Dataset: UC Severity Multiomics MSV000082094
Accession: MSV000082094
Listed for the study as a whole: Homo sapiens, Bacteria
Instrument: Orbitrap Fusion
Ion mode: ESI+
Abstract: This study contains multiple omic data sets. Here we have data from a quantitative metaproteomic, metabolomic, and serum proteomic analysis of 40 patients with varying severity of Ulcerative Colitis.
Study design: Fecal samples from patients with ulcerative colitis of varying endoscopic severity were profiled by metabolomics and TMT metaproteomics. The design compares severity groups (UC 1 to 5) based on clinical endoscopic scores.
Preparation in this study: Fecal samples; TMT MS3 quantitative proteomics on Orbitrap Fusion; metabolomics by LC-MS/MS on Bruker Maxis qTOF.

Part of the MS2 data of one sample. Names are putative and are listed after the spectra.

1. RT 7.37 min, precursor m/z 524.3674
86.097 : 4% [C5H12N+]; 104.107 : 15% [C5H14NO+]; 125.000 : 11% [C2H6O4P+]; 145.096 : 2%; 163.015 : 3%; 184.072 : 100% [C9H12O4+•]; 185.073 : 6%; 341.300 : 4%; 506.279 : 2%; 506.358 : 2%; 507.273 : 3%; 524.365 : 4% [precursor]
2. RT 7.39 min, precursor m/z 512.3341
121.102 : 26%; 135.117 : 45% [C10H15+]; 136.039 : 28% [C7H6NO2+]; 147.117 : 36% [C11H15+]; 149.132 : 42% [C11H17+]; 154.050 : 32% [C7H8NO3+]; 163.111 : 26% [C11H15O+]; 163.147 : 33% [C12H19+]; 175.146 : 26%; 177.126 : 60%; 187.147 : 32% [C14H19+]; 189.164 : 27% [C14H21+]; 191.142 : 24% [C13H19O+]; 236.089 : 78%; 323.270 : 52%; 341.281 : 64% [C24H37O+ loss of C7H9NO4]; 494.323 : 100% [C31H44NO4+ loss of H2O]; 495.324 : 33%
3. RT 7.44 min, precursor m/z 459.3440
109.101 : 5% [C8H13+]; 119.084 : 2%; 121.064 : 2%; 137.096 : 10% [C9H13O+]; 165.090 : 100% [C10H13O2+]; 166.093 : 12%; 456.284 : 3%
4. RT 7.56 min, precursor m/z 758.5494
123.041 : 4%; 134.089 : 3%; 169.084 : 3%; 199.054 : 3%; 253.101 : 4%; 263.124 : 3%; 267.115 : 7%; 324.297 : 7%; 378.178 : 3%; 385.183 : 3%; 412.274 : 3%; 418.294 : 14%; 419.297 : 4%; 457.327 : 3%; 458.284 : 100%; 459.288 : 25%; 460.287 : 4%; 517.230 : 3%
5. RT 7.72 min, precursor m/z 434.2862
91.052 : 2%; 95.083 : 9%; 97.101 : 2%; 107.085 : 7% [C8H11+]; 108.043 : 14% [C6H6NO+]; 109.101 : 4% [C8H13+]; 119.085 : 3%; 121.100 : 6% [C9H13+]; 123.115 : 7%; 133.098 : 4%; 135.115 : 3%; 136.037 : 100%; 137.040 : 5%; 141.125 : 13%; 147.115 : 3%; 154.049 : 32% [C7H8NO3+]; 161.129 : 3%; 276.157 : 2%
6. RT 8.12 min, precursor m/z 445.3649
95.092 : 7%; 111.085 : 7%; 123.043 : 11% [C7H7O2+]; 123.119 : 6%; 125.097 : 7%; 133.107 : 11%; 137.097 : 21%; 147.115 : 8%; 148.115 : 7%; 150.103 : 8%; 165.049 : 7%; 165.091 : 100% [C10H13O2+]; 166.101 : 7%; 168.091 : 6%; 175.152 : 9%; 179.103 : 8%; 245.176 : 7%; 443.374 : 7%
7. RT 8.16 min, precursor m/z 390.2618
95.084 : 6%; 107.087 : 7%; 108.045 : 17% [C6H6NO+]; 110.061 : 7%; 134.021 : 9%; 135.119 : 5%; 136.038 : 100% [C7H6NO2+]; 137.043 : 7%; 152.033 : 59% [C7H6NO3+]; 154.046 : 9%; 164.032 : 7%; 180.030 : 6% [C8H6NO4+]; 204.061 : 8%; 218.081 : 9% [C12H12NO3+ loss of C11H24O]; 222.077 : 7% [C11H12NO4+ loss of C12H24]; 232.100 : 7%; 246.109 : 5%; 250.106 : 6% [C13H16NO4+ loss of C10H20]
8. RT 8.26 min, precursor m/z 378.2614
80.052 : 2%; 81.070 : 3%; 95.085 : 6% [C7H11+]; 108.044 : 39% [C6H6NO+]; 109.103 : 3%; 110.060 : 10% [C6H8NO+]; 136.039 : 100% [C7H6NO2+]; 137.044 : 8%; 137.130 : 2%; 138.052 : 2%; 154.050 : 14% [C7H8NO3+]; 164.032 : 2%; 192.065 : 3%; 220.091 : 4%; 234.112 : 3%; 334.276 : 2%; 360.261 : 3%; 378.265 : 11% [precursor]
9. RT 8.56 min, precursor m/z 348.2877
92.046 : 6%; 93.031 : 5%; 93.066 : 3%; 95.086 : 3%; 107.049 : 4%; 108.044 : 3%; 109.100 : 2%; 110.060 : 100% [C6H8NO+]; 111.045 : 10%; 111.064 : 12%; 119.088 : 4%; 137.098 : 3%; 153.060 : 2%; 180.098 : 3%; 194.116 : 4%
10. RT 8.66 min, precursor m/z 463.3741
135.118 : 5% [C10H15+]; 137.094 : 5%; 139.074 : 5% [C8H11O2+]; 149.095 : 15% [C10H13O+]; 163.110 : 7%; 165.090 : 100% [C10H13O2+]; 166.093 : 9%; 175.112 : 5% [C12H15O+]; 177.090 : 15% [C11H13O2+]; 179.106 : 5% [C11H15O2+]; 191.106 : 14% [C12H15O2+]; 203.107 : 10% [C13H15O2+]; 203.144 : 7% [C14H19O+]; 205.120 : 17%; 206.124 : 5%; 219.138 : 10% [C14H19O2+]; 231.136 : 7%; 345.274 : 4%
11. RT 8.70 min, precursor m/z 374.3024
83.086 : 4%; 92.050 : 5% [C6H6N+]; 93.032 : 4%; 93.071 : 4%; 108.044 : 100% [C6H6NO+]; 109.051 : 5%; 110.060 : 84% [C6H8NO+]; 124.048 : 4%; 136.037 : 34%; 148.074 : 4%; 165.093 : 4%; 174.085 : 5%; 178.085 : 20%; 192.098 : 12%; 193.098 : 4%; 206.114 : 8%; 276.189 : 4%; 290.203 : 5%
12. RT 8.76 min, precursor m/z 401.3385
95.087 : 2%; 109.063 : 7%; 109.100 : 2%; 121.064 : 4%; 123.081 : 3%; 133.060 : 3%; 137.059 : 100% [C8H9O2+]; 138.064 : 10%; 149.096 : 6% [C10H13O+]; 162.068 : 3%; 163.073 : 11%; 164.079 : 3%; 177.051 : 3%; 177.091 : 37% [C11H13O2+]; 178.099 : 5%; 191.104 : 14%; 197.080 : 2%; 255.212 : 3%
13. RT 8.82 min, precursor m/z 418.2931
95.087 : 9%; 107.086 : 6% [C8H11+]; 108.045 : 24% [C6H6NO+]; 110.061 : 12%; 134.023 : 11% [C7H4NO2+]; 135.115 : 7%; 136.039 : 100% [C7H6NO2+]; 137.042 : 6%; 138.055 : 8% [C7H8NO2+]; 152.034 : 40% [C7H6NO3+]; 154.050 : 17% [C7H8NO3+]; 180.028 : 10%; 204.065 : 9% [C11H10NO3+]; 218.081 : 14% [C12H12NO3+]; 232.096 : 9% [C13H14NO3+ loss of C12H26O]; 250.109 : 10%; 400.284 : 6% [C25H38NO3+ loss of H2O]; 418.298 : 7% [precursor]

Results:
1 (524.3674): [M+H]+ of LPC 18:0, C26H54NO7P (rule-based lipid annotation).
2 (512.3341): Ion C31H46NO5+, likely [M+H]+ of C31H45NO5; structure open. Likely class: Steroids and steroid derivatives. Confidence 0.98.
Ranked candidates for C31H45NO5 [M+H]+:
20% CC(CCC(=O)Nc1ccc(O)c(C(=O)O)c1)C1CCC2C3CCC4CC(O)CCC4(C)C3CCC12C (in silico)
5% CC(CCC(=O)Nc1ccc(O)c(C(=O)O)c1)C1CCC2C3C(O)CC4CCCCC4(C)C3CCC12C
75% none of these
3 (459.3440): The ion is C29H47O4+. Likely class: Prenol lipids. Confidence 1.00.
4 (758.5494): No annotation.
5 (434.2862): Ion C25H40NO5+, likely [M+H]+ of C25H39NO5; structure open. Likely class: Benzene and substituted derivatives. Confidence 0.90.
6 (445.3649): The ion is C29H49O3+. Likely class: Prenol lipids. Confidence 0.95.
7 (390.2618): Ion C23H36NO4+, likely [M+H]+ of C23H35NO4; structure open. Likely class: Benzene and substituted derivatives. Confidence 0.91.
8 (378.2614): Ion C22H36NO4+, likely [M+H]+ of C22H35NO4; structure open. Likely class: Benzene and substituted derivatives.
Ranked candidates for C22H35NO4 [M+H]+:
15% CCCCCCCCCCCCCCC(=O)Nc1ccc(O)c(C(=O)O)c1 (in silico)
85% none of these
9 (348.2877): The ion is C22H38NO2+. Confidence 0.99.
10 (463.3741): Ion C29H51O4+, likely [M+H]+ of C29H50O4; structure open. Likely class: Prenol lipids.
Ranked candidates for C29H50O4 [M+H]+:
22% Cc1c(C)c2c(c(C)c1O)CCC(C)(CCCC(C)CCCC(C)(O)CCCC(C)(C)O)O2
5% Cc1c(C)c2c(c(C)c1O)CCC(C)(CCCC(C)CC(O)CC(C)CCCC(C)(C)O)O2
4% CC1=C(C)C(=O)C(CCC(C)(O)CCCC(C)CCCC(C)CCCC(C)CO)=C(C)C1=O
69% none of these
11 (374.3024): Ion C24H40NO2+, likely [M+H]+ of C24H39NO2; structure open. Likely class: Benzene and substituted derivatives. Confidence 0.91.
12 (401.3385): The ion is C27H45O2+. Likely class: Prenol lipids. Confidence 0.99.
Ranked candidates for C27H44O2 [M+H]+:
30% CC(=CCCC1(C)CCc2cc(O)cc(C)c2O1)CCCC(C)CCCC(C)C
70% none of these
13 (418.2931): The ion is C25H40NO4+. Likely class: Benzene and substituted derivatives.
